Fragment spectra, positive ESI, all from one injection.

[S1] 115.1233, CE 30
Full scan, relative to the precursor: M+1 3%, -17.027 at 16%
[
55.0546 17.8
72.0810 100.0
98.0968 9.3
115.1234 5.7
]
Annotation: C6H15N2+; most likely C6H14N2 as [M+H]+. No structure assigned. tR 462 s.
Fragment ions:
  55.0546: C4H7+ loss of C2H8N2
  72.0810: C4H10N+ loss of C2H5N
  98.0968: C6H12N+ loss of NH3
  115.1234: precursor
Ranked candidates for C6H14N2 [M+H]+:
  0.04 2,4,5-trimethylimidazolidine, CC1NC(C)C(C)N1
  0.04 2-methyl-1,3-diazepane, CC1NCCCCN1
  0.04 N'-ethenylbutane-1,4-diamine, C=CNCCCCN
  0.03 2-(aziridin-1-yl)-2-methylpropan-1-amine, CC(C)(CN)N1CC1
  0.85 other

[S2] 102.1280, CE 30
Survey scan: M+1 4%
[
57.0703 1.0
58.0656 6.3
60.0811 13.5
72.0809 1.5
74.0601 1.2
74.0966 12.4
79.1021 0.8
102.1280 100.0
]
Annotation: The ion is C6H16N+. Class: Organonitrogen compounds. tR 463 s.
Fragment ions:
  57.0703: C4H9+ loss of C2H7N
  58.0656: C3H8N+ loss of C3H8
  60.0811: C3H10N+ loss of C3H6
  72.0809: C4H10N+ loss of C2H6
  74.0966: C4H12N+ loss of C2H4
  102.1280: precursor

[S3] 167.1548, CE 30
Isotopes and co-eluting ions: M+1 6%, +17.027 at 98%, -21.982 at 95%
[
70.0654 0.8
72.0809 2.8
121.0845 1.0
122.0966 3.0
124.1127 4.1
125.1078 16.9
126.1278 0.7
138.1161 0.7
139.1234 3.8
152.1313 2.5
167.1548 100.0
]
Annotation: The ion is C10H19N2+. tR 464 s.
Fragment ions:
  70.0654: C4H8N+ loss of C6H11N
  72.0809: C4H10N+ loss of C6H9N
  122.0966: C8H12N+ loss of C2H7N
  124.1127: C8H14N+ loss of C2H5N
  125.1078: C7H13N2+ loss of C3H6
  126.1278: C8H16N+ loss of C2H3N
  139.1234: C8H15N2+ loss of C2H4
  167.1548: precursor

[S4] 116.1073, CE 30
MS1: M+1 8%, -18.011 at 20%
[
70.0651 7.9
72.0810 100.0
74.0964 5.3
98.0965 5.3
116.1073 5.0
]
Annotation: The ion is C6H14NO+. tR 465 s.
Fragment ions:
  70.0651: C4H8N+ loss of C2H6O
  72.0810: C4H10N+ loss of C2H4O
  74.0964: C4H12N+ loss of C2H2O
  98.0965: C6H12N+ loss of H2O
  116.1073: precursor

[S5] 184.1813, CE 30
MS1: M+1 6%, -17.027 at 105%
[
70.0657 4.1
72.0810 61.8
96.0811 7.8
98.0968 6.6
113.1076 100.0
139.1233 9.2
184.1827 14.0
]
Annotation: The ion is C10H22N3+. tR 465 s.
Fragment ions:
  70.0657: C4H8N+
  72.0810: C4H10N+
  96.0811: C6H10N+ loss of C4H12N2
  98.0968: C6H12N+ loss of C4H10N2
  113.1076: C6H13N2+ loss of C4H9N
  139.1233: C8H15N2+ loss of C2H7N
  184.1827: precursor

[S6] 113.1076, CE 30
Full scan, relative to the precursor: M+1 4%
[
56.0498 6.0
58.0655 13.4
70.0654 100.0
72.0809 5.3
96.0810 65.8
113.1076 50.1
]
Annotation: The ion is C6H13N2+. tR 466 s.
Fragment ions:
  56.0498: C3H6N+ loss of C3H7N
  58.0655: C3H8N+ loss of C3H5N
  70.0654: C4H8N+ loss of C2H5N
  72.0809: C4H10N+ loss of C2H3N
  96.0810: C6H10N+ loss of NH3
  113.1076: precursor

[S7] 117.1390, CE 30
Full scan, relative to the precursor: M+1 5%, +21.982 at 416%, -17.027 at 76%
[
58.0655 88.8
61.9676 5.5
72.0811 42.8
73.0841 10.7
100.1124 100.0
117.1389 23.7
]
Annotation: C6H17N2+; most likely C6H16N2 as [M+H]+. No structure assigned. Class: Organonitrogen compounds. tR 466 s.
Fragment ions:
  58.0655: C3H8N+ loss of C3H9N
  72.0811: C4H10N+ loss of C2H7N
  100.1124: C6H14N+ loss of NH3
  117.1389: precursor

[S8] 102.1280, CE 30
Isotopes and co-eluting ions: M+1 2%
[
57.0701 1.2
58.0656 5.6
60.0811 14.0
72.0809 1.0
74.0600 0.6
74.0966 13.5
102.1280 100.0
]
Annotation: The ion is C6H16N+. Class: Organonitrogen compounds. tR 467 s.
Fragment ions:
  57.0701: C4H9+ loss of C2H7N
  58.0656: C3H8N+ loss of C3H8
  60.0811: C3H10N+ loss of C3H6
  72.0809: C4H10N+ loss of C2H6
  74.0966: C4H12N+ loss of C2H4
  102.1280: precursor

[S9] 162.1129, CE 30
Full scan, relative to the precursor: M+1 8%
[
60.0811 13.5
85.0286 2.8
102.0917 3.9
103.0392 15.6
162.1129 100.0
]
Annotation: The ion is C7H16NO3+. tR 468 s.
Fragment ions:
  60.0811: C3H10N+
  85.0286: C4H5O2+ loss of C3H11NO
  102.0917: C5H12NO+ loss of C2H4O2
  103.0392: C4H7O3+ loss of C3H9N
  162.1129: precursor

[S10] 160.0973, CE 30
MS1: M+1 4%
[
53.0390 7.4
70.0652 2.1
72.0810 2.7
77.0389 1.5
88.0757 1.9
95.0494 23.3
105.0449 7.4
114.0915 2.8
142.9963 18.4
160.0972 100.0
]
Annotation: The ion is C7H14NO3+. tR 468 s.
Fragment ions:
  53.0390: C4H5+
  70.0652: C4H8N+ loss of C3H6O3
  72.0810: C4H10N+ loss of C3H4O3
  77.0389: C6H5+ loss of CH9NO3
  88.0757: C4H10NO+ loss of C3H4O2
  95.0494: C6H7O+ loss of CH7NO2
  114.0915: C6H12NO+ loss of CH2O2
  160.0972: precursor

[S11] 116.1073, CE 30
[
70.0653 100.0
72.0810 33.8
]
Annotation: The ion is C6H14NO+. tR 469 s.
Fragment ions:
  70.0653: C4H8N+ loss of C2H6O
  72.0810: C4H10N+ loss of C2H4O

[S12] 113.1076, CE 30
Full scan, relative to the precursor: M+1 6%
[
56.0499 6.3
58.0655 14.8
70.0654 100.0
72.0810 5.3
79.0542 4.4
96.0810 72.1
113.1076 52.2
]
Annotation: The ion is C6H13N2+. tR 469 s.
Fragment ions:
  56.0499: C3H6N+ loss of C3H7N
  58.0655: C3H8N+ loss of C3H5N
  70.0654: C4H8N+ loss of C2H5N
  72.0810: C4H10N+ loss of C2H3N
  96.0810: C6H10N+ loss of NH3
  113.1076: precursor

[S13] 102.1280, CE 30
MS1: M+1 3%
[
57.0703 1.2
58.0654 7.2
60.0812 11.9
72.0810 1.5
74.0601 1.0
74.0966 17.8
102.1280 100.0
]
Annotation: The ion is C6H16N+. Class: Organonitrogen compounds. tR 470 s.
Fragment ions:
  57.0703: C4H9+ loss of C2H7N
  58.0654: C3H8N+ loss of C3H8
  60.0812: C3H10N+ loss of C3H6
  72.0810: C4H10N+ loss of C2H6
  74.0966: C4H12N+ loss of C2H4
  102.1280: precursor

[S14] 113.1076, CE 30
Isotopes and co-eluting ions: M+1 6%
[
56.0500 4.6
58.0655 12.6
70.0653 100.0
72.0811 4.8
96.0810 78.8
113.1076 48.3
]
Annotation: The ion is C6H13N2+. tR 473 s.
Fragment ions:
  56.0500: C3H6N+ loss of C3H7N
  58.0655: C3H8N+ loss of C3H5N
  70.0653: C4H8N+ loss of C2H5N
  72.0811: C4H10N+ loss of C2H3N
  96.0810: C6H10N+ loss of NH3
  113.1076: precursor

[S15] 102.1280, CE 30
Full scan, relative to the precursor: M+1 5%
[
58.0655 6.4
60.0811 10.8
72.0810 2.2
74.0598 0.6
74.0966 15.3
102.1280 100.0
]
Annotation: The ion is C6H16N+. Class: Organonitrogen compounds. tR 474 s.
Fragment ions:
  58.0655: C3H8N+ loss of C3H8
  60.0811: C3H10N+ loss of C3H6
  72.0810: C4H10N+ loss of C2H6
  74.0966: C4H12N+ loss of C2H4
  102.1280: precursor

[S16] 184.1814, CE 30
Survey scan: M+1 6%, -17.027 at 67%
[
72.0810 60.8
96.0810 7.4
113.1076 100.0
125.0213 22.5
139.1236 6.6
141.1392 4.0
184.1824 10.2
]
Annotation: The ion is C10H22N3+. tR 475 s.
Fragment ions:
  72.0810: C4H10N+
  96.0810: C6H10N+ loss of C4H12N2
  113.1076: C6H13N2+ loss of C4H9N
  139.1236: C8H15N2+ loss of C2H7N
  141.1392: C8H17N2+ loss of C2H5N
  184.1824: precursor

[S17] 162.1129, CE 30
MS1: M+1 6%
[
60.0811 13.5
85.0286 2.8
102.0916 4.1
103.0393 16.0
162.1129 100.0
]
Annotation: The ion is C7H16NO3+. tR 475 s.
Fragment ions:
  60.0811: C3H10N+
  85.0286: C4H5O2+ loss of C3H11NO
  102.0916: C5H12NO+ loss of C2H4O2
  103.0393: C4H7O3+ loss of C3H9N
  162.1129: precursor

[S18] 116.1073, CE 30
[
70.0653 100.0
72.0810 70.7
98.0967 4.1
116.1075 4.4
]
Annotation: The ion is C6H14NO+. tR 476 s.
Fragment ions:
  70.0653: C4H8N+ loss of C2H6O
  72.0810: C4H10N+ loss of C2H4O
  98.0967: C6H12N+ loss of H2O
  116.1075: precursor

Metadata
Source: Homo sapiens
Acquired on: Thermo Q Exactive Plus Orbitrap
Method: HILIC, positive mode
Time: time point 4
Material: jejunum lumen supernatant
Run details: factor: Time point 4
Dataset: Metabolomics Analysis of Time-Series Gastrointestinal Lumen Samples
